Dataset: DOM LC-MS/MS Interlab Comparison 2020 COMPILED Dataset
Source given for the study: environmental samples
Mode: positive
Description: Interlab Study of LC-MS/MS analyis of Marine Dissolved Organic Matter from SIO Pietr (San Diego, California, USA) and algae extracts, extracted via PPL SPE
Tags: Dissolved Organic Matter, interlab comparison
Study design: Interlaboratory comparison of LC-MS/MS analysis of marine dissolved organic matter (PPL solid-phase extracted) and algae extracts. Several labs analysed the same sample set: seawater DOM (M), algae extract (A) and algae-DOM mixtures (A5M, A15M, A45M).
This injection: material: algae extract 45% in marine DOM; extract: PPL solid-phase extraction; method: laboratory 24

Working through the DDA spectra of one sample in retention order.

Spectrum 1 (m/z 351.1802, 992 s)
173.096 (34, C12H13O+), 185.096 (33, C13H13O+), 187.112 (34, C13H15O+), 203.107 (37, C13H15O2+), 213.091 (40), 213.128 (38, C15H17O+), 217.086 (32, C13H13O3+), 217.122 (41, C14H17O2+), 231.102 (58, C14H15O3+), 231.138 (55, C15H19O2+), 245.118 (45, C15H17O3+), 245.154 (41, C16H21O2+), 255.138 (35, C17H19O2+), 259.097 (48), 259.133 (58, C16H19O3+), 273.112 (43, C16H17O4+), 273.149 (80, C17H21O3+), 277.144 (36, C16H21O4+), 287.164 (39, C18H23O3+), 291.123 (54, C16H19O5+), 291.159 (52, C17H23O4+), 301.107 (31), 301.144 (60, C18H21O4+), 305.175 (37, C18H25O4+), 319.118 (49), 319.154 (86, C18H23O5+), 333.170 (64, C19H25O5+), 351.179 (100, precursor)
ID: Likely formula C19H26O6 ([M+H]+, ion C19H27O6+).

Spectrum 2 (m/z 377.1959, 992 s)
211.112 (30, C15H15O+), 225.127 (33, C16H17O+), 229.123 (30, C15H17O2+), 239.107 (30), 257.117 (48, C16H17O3+), 257.153 (30, C17H21O2+), 271.133 (41, C17H19O3+), 271.169 (30, C18H23O2+), 281.154 (29, C19H21O2+), 285.112 (38), 285.149 (45, C18H21O3+), 299.128 (59, C18H19O4+), 299.164 (54, C19H23O3+), 303.123 (28, C17H19O5+), 303.159 (29, C18H23O4+), 313.143 (28, C19H21O4+), 317.138 (58, C18H21O5+), 317.174 (33), 327.124 (32), 327.159 (62, C20H23O4+), 331.154 (35, C19H23O5+), 331.190 (33, C20H27O4+), 333.145 (28), 345.133 (50), 345.169 (60, C20H25O5+), 359.148 (33), 359.185 (61, C21H27O5+), 377.196 (100, precursor)
ID: Likely formula C21H28O6 ([M+H]+, ion C21H29O6+).
Structure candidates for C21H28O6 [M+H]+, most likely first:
  COC1=CC(C)C2CC3OC(=O)CC4C(C)C(=O)C(O)C(C2(C)C1=O)C34C, p=0.07
  picrasin B, COC1=C(C)C2CC(=O)OC3CC4C(C)CC(O)C(=O)C4(C)C(C1=O)C32C, p=0.04
  other, p=0.89

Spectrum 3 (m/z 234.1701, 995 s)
69.070 (2), 81.070 (3), 93.070 (2), 97.101 (2), 111.117 (5, C8H15+), 121.101 (19, C9H13+), 131.086 (3), 139.112 (36, C9H15O+), 149.096 (9, C10H13O+), 167.107 (4, C10H15O2+), 171.138 (5, C10H19O2+), 185.117 (3), 203.128 (5, C10H19O4+), 217.144 (100, C11H21O4+)
ID: Composition C11H24NO4+; not identified further.

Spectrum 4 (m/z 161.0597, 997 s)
79.054 (1), 87.044 (1), 91.054 (2, C7H7+), 101.060 (2), 105.070 (11, C8H9+), 117.070 (1, C9H9+), 119.086 (4), 128.062 (1), 129.055 (2), 133.065 (33, C9H9O+), 133.101 (4), 143.086 (3), 161.060 (100, precursor)
ID: Composition C10H9O2+; not identified further.

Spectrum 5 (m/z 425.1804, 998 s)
215.107 (18, C14H15O2+), 227.107 (21, C15H15O2+), 231.102 (19, C14H15O3+), 241.122 (20, C16H17O2+), 245.118 (23, C15H17O3+), 255.102 (22), 269.117 (22), 273.113 (33, C16H17O4+), 287.128 (31, C17H19O4+), 287.163 (19), 297.149 (19, C19H21O3+), 301.143 (24, C18H21O4+), 305.138 (20, C17H21O5+), 315.123 (39, C18H19O5+), 315.159 (27, C19H23O4+), 319.153 (20, C18H23O5+), 329.139 (23, C19H21O5+), 329.174 (18), 333.133 (28, C18H21O6+), 343.154 (21, C20H23O5+), 347.149 (38, C19H23O6+), 347.185 (18, C20H27O5+), 361.129 (24, C19H21O7+), 365.159 (24), 375.144 (24, C20H23O7+), 375.181 (22), 393.154 (100, C20H25O8+), 425.180 (21, precursor)
ID: Likely formula C21H28O9 ([M+H]+, ion C21H29O9+).

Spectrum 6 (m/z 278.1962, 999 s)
91.054 (4, C7H7+), 107.085 (4, C8H11+), 109.101 (4), 119.085 (3), 133.101 (52, C10H13+), 140.062 (2), 143.085 (2), 151.112 (27, C10H15O+), 161.096 (23, C11H13O+), 173.081 (3), 179.107 (100, C11H15O2+), 183.138 (12, C11H19O2+), 197.117 (9, C11H17O3+), 211.133 (60, C12H19O3+), 215.128 (9, C11H19O4+), 217.204 (6), 229.144 (23, C12H21O4+), 243.159 (15, C13H23O4+), 246.112 (4), 246.149 (5), 261.170 (9, C13H25O5+)
ID: Likely formula C13H24O5 ([M+NH4]+, ion C13H28NO5+).

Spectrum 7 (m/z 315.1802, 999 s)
125.060 (5, C7H9O2+), 129.055 (4, C6H9O3+), 145.101 (4), 149.060 (22, C9H9O2+), 159.117 (4), 163.076 (4), 163.112 (4, C11H15O+), 169.101 (8, C13H13+), 177.091 (4), 187.112 (15, C13H15O+), 191.071 (4), 191.107 (8), 205.086 (6), 205.122 (55, C13H17O2+), 215.107 (11, C14H15O2+), 223.097 (5), 223.133 (5, C13H19O3+), 227.107 (4, C15H15O2+), 233.117 (100, C14H17O3+), 237.148 (4, C14H21O3+), 241.123 (4), 247.133 (4), 251.094 (4), 251.128 (23, C14H19O4+), 255.102 (5), 255.138 (7), 265.144 (94, C15H21O4+), 269.153 (5)
ID: Likely formula C16H26O6 ([M+H]+, ion C16H27O6+).

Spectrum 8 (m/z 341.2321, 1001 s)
119.086 (21, C9H11+), 123.080 (20, C8H11O+), 131.086 (24, C10H11+), 133.101 (24, C10H13+), 145.101 (27, C11H13+), 149.096 (34, C10H13O+), 157.101 (21, C12H13+), 161.096 (29, C11H13O+), 173.133 (21, C13H17+), 175.112 (23, C12H15O+), 189.091 (31), 203.107 (37), 207.102 (20), 217.159 (28), 219.138 (21), 221.117 (27), 231.102 (35), 249.112 (36), 249.149 (21), 263.128 (34), 273.185 (73, C18H25O2+), 281.139 (25), 291.123 (30), 291.159 (67), 291.196 (100, C18H27O3+), 305.211 (63, C19H29O3+), 309.133 (37), 323.221 (33, C19H31O4+)
ID: Composition C19H33O5+; not identified further.

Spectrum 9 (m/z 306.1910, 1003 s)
83.086 (9, C6H11+), 85.029 (8, C4H5O2+), 93.070 (5, C7H9+), 105.070 (4), 109.101 (4, C8H13+), 111.081 (11, C7H11O+), 113.023 (4, C5H5O3+), 119.086 (24, C9H11+), 137.096 (19, C9H13O+), 139.076 (11, C8H11O2+), 143.107 (4), 147.081 (47, C10H11O+), 149.096 (4, C10H13O+), 157.086 (10, C8H13O3+), 165.091 (100, C10H13O2+), 175.076 (10, C11H11O2+), 179.107 (83, C11H15O2+), 189.112 (72, C9H17O4+), 193.086 (47, C11H13O3+), 197.117 (32, C11H17O3+), 207.102 (11, C12H15O3+), 211.097 (42, C11H15O4+), 211.133 (9, C12H19O3+), 225.112 (75, C12H17O4+), 229.144 (95, C12H21O4+), 239.128 (6, C13H19O4+), 243.123 (18, C12H19O5+), 257.139 (43, C13H21O5+)
ID: Likely formula C14H24O6 ([M+NH4]+, ion C14H28NO6+).
Structure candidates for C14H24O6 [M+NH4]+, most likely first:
  trimethyl octane-1,1,8-tricarboxylate, COC(=O)CCCCCCCC(C(=O)OC)C(=O)OC, p=0.05
  COC(=O)CCCCCCC(=O)CC(OC)C(=O)OC (in silico), p=0.05
  trimethyl octane-1,2,8-tricarboxylate, COC(=O)CCCCCCC(CC(=O)OC)C(=O)OC, p=0.03
  other, p=0.87

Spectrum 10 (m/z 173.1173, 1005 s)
55.055 (3, C4H7+), 59.049 (3, C3H7O+), 67.054 (44, C5H7+), 69.070 (2, C5H9+), 71.049 (4, C4H7O+), 81.070 (9, C6H9+), 83.086 (7, C6H11+), 85.065 (4, C5H9O+), 91.054 (2, C7H7+), 93.070 (3, C7H9+), 95.086 (26, C7H11+), 109.101 (100, C8H13+), 111.081 (3, C7H11O+), 113.060 (4, C6H9O2+), 113.096 (5, C7H13O+), 117.070 (2), 119.086 (7, C9H11+), 123.081 (3), 127.112 (2, C8H15O+), 131.086 (4), 137.096 (6, C9H13O+), 141.091 (11), 145.065 (3), 145.101 (6), 155.107 (7, C9H15O2+), 173.117 (21, precursor)
ID: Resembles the [M+H]+ spectrum of FA 9:2 (m/z 155.1067); the precursor differs by +H2O. That gives C9H17O3+. Suggests water added: a hydrated form, or a less dehydrated ion of the same compound. The formula is firmer than the structure.

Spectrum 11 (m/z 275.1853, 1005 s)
81.070 (4), 91.054 (4, C7H7+), 105.070 (5, C8H9+), 119.086 (6, C9H11+), 123.081 (11, C8H11O+), 133.101 (10, C10H13+), 147.117 (53, C11H15+), 151.076 (39, C9H11O2+), 157.101 (14, C12H13+), 165.128 (18, C11H17O+), 175.112 (44, C12H15O+), 183.102 (14), 187.112 (5, C13H15O+), 193.123 (100, C12H17O2+), 197.081 (4), 201.091 (4), 207.138 (6, C13H19O2+), 211.097 (5), 211.133 (15, C12H19O3+), 215.070 (4), 215.107 (9), 215.128 (6, C11H19O4+), 225.149 (51, C13H21O3+), 229.123 (3), 243.102 (4), 257.154 (4), 257.175 (9, C14H25O4+), 261.134 (10)
ID: Likely formula C14H26O5 ([M+H]+, ion C14H27O5+).

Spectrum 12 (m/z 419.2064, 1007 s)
199.112 (32, C14H15O+), 227.107 (35, C15H15O2+), 241.122 (38, C16H17O2+), 255.138 (32, C17H19O2+), 265.122 (35), 269.117 (46, C17H17O3+), 269.154 (37, C18H21O2+), 283.133 (61, C18H19O3+), 287.128 (36, C17H19O4+), 297.149 (41, C19H21O3+), 301.144 (60, C18H21O4+), 311.128 (57), 315.159 (45, C19H23O4+), 325.145 (37, C20H21O4+), 329.139 (68, C19H21O5+), 329.174 (36, C20H25O4+), 343.154 (100, C20H23O5+), 343.189 (37), 357.133 (34, C20H21O6+), 357.170 (30, C21H25O5+), 361.164 (55, C20H25O6+), 371.149 (51, C21H23O6+), 371.185 (41, C22H27O5+), 375.181 (43, C21H27O6+), 389.160 (85, C21H25O7+), 389.195 (42), 403.175 (64, C22H27O7+), 403.211 (35)
ID: Composition C23H31O7+; not identified further.
